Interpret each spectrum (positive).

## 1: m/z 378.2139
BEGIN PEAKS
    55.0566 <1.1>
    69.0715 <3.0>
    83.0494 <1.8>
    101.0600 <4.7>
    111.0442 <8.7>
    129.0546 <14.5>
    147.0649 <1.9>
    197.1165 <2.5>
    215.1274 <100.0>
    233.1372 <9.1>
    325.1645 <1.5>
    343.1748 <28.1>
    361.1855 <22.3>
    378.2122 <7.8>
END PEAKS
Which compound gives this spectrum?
C17H32NO8+; most likely C17H28O8 as [M+NH4]+. No structure assigned. Class: Carboxylic acids and derivatives. Confidence 0.98. Observed at 0.4 min.
Structure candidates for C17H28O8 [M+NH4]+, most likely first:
  0.48 CC(C)(COC(=O)CCCCC(=O)O)COC(=O)CCCCC(=O)O
  0.11 6-[5-(5-carboxypentanoyloxy)pentoxy]-6-oxohexanoic acid, O=C(O)CCCCC(=O)OCCCCCOC(=O)CCCCC(=O)O
  0.06 6-[3-(5-carboxypentanoyloxy)pentoxy]-6-oxohexanoic acid, CCC(CCOC(=O)CCCCC(=O)O)OC(=O)CCCCC(=O)O
  0.05 6-[4-(5-carboxypentanoyloxy)pentoxy]-6-oxohexanoic acid, CC(CCCOC(=O)CCCCC(=O)O)OC(=O)CCCCC(=O)O
  0.04 6-[2-(5-carboxypentanoyloxy)pentoxy]-6-oxohexanoic acid, CCCC(COC(=O)CCCCC(=O)O)OC(=O)CCCCC(=O)O
  0.26 none of these
Peaks:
  101.0600 C5H9O2+
  111.0442 C6H7O2+
  129.0546 C6H9O3+
  215.1274 C11H19O4+
  233.1372 C11H21O5+
  343.1748 C17H27O7+
  361.1855 C17H29O8+
  378.2122 C17H32NO8+ (precursor)

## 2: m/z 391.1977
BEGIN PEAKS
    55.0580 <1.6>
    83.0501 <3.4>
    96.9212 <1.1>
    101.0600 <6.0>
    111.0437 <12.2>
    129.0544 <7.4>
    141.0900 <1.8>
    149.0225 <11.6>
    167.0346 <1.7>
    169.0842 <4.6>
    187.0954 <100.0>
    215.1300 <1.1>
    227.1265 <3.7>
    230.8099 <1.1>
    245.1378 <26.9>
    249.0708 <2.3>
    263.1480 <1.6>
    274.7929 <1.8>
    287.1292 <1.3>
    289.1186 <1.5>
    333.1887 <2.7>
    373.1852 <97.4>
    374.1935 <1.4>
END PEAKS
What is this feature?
C18H31O9+; most likely C18H30O9 as [M+H]+. No structure assigned. Confidence 0.97. Observed at 0.4 min.
Structure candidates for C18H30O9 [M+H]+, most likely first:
  0.17 CC(COC(=O)CCCCC(=O)O)OCC(C)OC(=O)CCCCC(=O)O
  0.06 O=C(O)CCCCC(=O)OCCCOCCCOC(=O)CCCCC(=O)O (in silico)
  0.03 CC(COCC(C)OC(=O)CCCCC(=O)O)OC(=O)CCCCC(=O)O (in silico)
  0.74 none of these
Peaks:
  101.0600 C5H9O2+
  111.0437 C6H7O2+
  129.0544 C6H9O3+
  149.0225 C8H5O3+
  187.0954 C9H15O4+
  245.1378 C12H21O5+
  373.1852 C18H29O8+

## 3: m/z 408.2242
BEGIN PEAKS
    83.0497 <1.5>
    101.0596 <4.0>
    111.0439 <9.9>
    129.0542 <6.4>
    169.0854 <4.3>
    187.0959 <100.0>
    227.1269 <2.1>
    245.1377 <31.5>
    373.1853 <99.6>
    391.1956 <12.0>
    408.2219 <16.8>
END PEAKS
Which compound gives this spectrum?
C18H34NO9+; most likely C18H30O9 as [M+NH4]+. No structure assigned. Class: Carboxylic acids and derivatives. Confidence 0.99. Observed at 0.4 min.
Structure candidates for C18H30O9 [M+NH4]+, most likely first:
  0.20 CC(COC(=O)CCCCC(=O)O)OCC(C)OC(=O)CCCCC(=O)O
  0.03 CC(COCC(C)OC(=O)CCCCC(=O)O)OC(=O)CCCCC(=O)O (in silico)
  0.77 none of these
Peaks:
  111.0439 C6H7O2+
  129.0542 C6H9O3+
  169.0854 C9H13O3+
  187.0959 C9H15O4+
  245.1377 C12H21O5+
  373.1853 C18H29O8+
  391.1956 C18H31O9+
  408.2219 C18H34NO9+ (precursor)

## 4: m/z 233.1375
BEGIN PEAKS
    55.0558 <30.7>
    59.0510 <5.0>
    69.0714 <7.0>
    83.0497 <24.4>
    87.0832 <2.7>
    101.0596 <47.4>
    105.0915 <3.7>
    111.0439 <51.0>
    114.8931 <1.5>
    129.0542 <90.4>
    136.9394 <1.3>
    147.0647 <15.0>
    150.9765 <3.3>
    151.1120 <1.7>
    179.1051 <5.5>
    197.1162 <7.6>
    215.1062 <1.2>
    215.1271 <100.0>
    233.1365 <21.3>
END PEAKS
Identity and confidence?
C11H21O5+; most likely C11H20O5 as [M+H]+. No structure assigned. Class: Hydroxy acids and derivatives. Confidence 0.99. Observed at 0.4 min.
Structure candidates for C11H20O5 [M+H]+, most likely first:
  0.50 neopentyl glycol adipate, CC(C)(CO)COC(=O)CCCCC(=O)O
  0.04 6-(3-hydroxypentoxy)-6-oxohexanoic acid, CCC(O)CCOC(=O)CCCCC(=O)O
  0.46 none of these
Peaks:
  83.0497 C5H7O+
  101.0596 C5H9O2+
  111.0439 C6H7O2+
  129.0542 C6H9O3+
  147.0647 C6H11O4+
  197.1162 C11H17O3+
  215.1271 C11H19O4+
  233.1365 C11H21O5+ (precursor)

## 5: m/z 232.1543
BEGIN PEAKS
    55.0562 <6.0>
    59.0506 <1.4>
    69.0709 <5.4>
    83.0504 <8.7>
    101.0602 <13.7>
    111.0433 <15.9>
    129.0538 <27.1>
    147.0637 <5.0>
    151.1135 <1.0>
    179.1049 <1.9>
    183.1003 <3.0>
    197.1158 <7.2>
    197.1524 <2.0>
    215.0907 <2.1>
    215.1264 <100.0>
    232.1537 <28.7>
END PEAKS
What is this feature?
Ion formula C11H22NO4+; adduct and structure open. Confidence 1.00. Observed at 0.5 min.
Peaks:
  69.0709 C5H9+
  101.0602 C5H9O2+
  111.0433 C6H7O2+
  129.0538 C6H9O3+
  197.1158 C11H17O3+
  215.1264 C11H19O4+
  232.1537 C11H22NO4+ (precursor)

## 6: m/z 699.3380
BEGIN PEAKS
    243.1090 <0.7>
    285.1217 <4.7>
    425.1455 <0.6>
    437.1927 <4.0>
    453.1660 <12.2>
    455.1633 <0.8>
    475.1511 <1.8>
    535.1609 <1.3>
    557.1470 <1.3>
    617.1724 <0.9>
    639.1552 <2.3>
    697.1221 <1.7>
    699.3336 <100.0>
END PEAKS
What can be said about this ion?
Unknown. Observed at 0.6 min.

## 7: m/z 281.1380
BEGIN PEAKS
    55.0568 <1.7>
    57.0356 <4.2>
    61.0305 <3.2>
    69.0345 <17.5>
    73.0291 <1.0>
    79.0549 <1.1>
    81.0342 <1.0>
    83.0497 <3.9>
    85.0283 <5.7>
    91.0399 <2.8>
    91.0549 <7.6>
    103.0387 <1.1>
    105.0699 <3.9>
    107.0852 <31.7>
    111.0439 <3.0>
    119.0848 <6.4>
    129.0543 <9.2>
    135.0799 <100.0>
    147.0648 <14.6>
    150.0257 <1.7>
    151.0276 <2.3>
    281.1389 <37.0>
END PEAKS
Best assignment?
Ion formula C15H21O5+; adduct and structure open. Confidence 1.00. Observed at 0.6 min.
Structure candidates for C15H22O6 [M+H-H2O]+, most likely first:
  0.27 Cc1ccc(C2OC(CO)C(O)C(C(O)CO)O2)cc1C
  0.09 Cc1ccc(C2OCC(O)C(C(O)C(O)CO)O2)cc1C
  0.07 Cc1ccc(C2OCC(O)C(C(O)C(O)CO)O2)c(C)c1
  0.57 none of these
Peaks:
  69.0345 C4H5O+
  85.0283 C4H5O2+
  91.0549 C7H7+
  107.0852 C8H11+
  119.0848 C9H11+
  129.0543 C6H9O3+
  135.0799 C9H11O+
  147.0648 C6H11O4+
  281.1389 C15H21O5+ (precursor)

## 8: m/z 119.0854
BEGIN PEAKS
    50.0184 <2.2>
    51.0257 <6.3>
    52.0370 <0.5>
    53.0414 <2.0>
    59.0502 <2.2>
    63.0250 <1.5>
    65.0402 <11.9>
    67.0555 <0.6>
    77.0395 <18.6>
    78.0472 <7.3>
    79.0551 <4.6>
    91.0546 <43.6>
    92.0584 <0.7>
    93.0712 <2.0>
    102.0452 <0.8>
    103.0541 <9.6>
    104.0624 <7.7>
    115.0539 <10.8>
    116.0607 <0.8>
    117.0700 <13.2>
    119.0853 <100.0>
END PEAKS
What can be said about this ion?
Ion formula C9H11+; adduct and structure open. Class: Benzene and substituted derivatives. Confidence 1.00. Observed at 0.7 min.
Peaks:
  77.0395 C6H5+
  78.0472 C6H6+•
  79.0551 C6H7+
  91.0546 C7H7+
  103.0541 C8H7+
  104.0624 C8H8+•
  119.0853 C9H11+ (precursor)

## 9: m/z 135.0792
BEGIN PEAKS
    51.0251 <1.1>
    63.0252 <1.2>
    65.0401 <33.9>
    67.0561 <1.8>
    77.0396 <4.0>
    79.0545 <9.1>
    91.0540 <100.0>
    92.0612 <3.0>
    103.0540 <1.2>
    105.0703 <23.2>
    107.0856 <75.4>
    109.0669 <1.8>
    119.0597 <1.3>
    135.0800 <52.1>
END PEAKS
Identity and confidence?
C9H11O+; most likely C9H10O as [M+H]+. No structure assigned. Class: Benzene and substituted derivatives. Confidence 0.97. Observed at 0.7 min.
Structure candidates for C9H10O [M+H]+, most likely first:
  0.10 3,4-Dimethylbenzaldehyde, Cc1ccc(C=O)cc1C
  0.10 2,4-Dimethylbenzaldehyde, Cc1ccc(C=O)c(C)c1
  0.80 none of these
Peaks:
  77.0396 C6H5+
  79.0545 C6H7+
  91.0540 C7H7+
  105.0703 C8H9+
  107.0856 C8H11+
  135.0800 C9H11O+ (precursor)

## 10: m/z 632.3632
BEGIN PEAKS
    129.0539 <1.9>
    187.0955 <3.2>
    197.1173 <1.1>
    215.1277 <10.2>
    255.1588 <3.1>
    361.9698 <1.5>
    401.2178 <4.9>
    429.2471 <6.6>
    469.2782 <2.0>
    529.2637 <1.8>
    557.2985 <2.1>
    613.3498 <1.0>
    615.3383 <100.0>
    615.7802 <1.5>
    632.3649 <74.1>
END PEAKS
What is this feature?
C31H54NO12+; most likely C31H50O12 as [M+NH4]+. No structure assigned. Confidence 0.95. Observed at 0.9 min.
Peaks:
  215.1277 C11H19O4+
  401.2178 C20H33O8+
  429.2471 C22H37O8+
  615.3383 C31H51O12+
  632.3649 C31H54NO12+ (precursor)

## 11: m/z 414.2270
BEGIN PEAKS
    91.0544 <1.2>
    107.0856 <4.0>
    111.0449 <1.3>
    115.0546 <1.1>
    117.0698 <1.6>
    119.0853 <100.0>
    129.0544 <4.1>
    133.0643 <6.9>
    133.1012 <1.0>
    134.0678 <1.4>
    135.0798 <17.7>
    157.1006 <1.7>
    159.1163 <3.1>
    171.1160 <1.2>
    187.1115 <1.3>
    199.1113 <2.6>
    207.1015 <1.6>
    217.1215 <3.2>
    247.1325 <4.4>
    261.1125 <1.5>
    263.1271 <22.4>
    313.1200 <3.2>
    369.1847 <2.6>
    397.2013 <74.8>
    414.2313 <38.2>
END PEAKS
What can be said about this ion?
Ion formula C24H32NO5+; adduct and structure open. Confidence 0.99. Observed at 0.9 min.
Peaks:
  119.0853 C9H11+
  129.0544 C6H9O3+
  133.0643 C9H9O+
  135.0798 C9H11O+
  247.1325 C15H19O3+
  263.1271 C15H19O4+
  397.2013 C24H29O5+
  414.2313 C24H32NO5+ (precursor)

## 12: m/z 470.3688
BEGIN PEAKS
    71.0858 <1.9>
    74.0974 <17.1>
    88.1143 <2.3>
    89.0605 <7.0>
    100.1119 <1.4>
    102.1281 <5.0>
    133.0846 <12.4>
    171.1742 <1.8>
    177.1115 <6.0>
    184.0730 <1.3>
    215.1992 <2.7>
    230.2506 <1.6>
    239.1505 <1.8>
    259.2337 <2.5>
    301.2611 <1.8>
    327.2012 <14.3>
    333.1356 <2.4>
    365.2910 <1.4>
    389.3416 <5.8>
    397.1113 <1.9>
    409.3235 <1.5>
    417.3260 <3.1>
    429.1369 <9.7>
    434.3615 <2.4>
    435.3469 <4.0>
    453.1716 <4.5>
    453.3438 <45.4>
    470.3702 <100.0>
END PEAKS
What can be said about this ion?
Ion formula C23H52NO8+; adduct and structure open. Confidence 0.98. Observed at 0.9 min.
Peaks:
  71.0858 C5H11+
  89.0605 C4H9O2+
  133.0846 C6H13O3+
  177.1115 C8H17O4+
  215.1992 C13H27O2+
  239.1505 C10H23O6+
  327.2012 C14H31O8+
  453.3438 C23H49O8+
  470.3702 C23H52NO8+ (precursor)

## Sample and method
Source: Homo sapiens
Preparation in this study: Serum lipid extraction.
Material: serum
Clinical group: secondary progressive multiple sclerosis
Method: LC-QTOF positive mode
Study: Metabolomics Workbench ST000688 - GNPS - Biomarkers for different types of Multiple Scelerosis (MS) (BMS vs SPMS lipidomics)
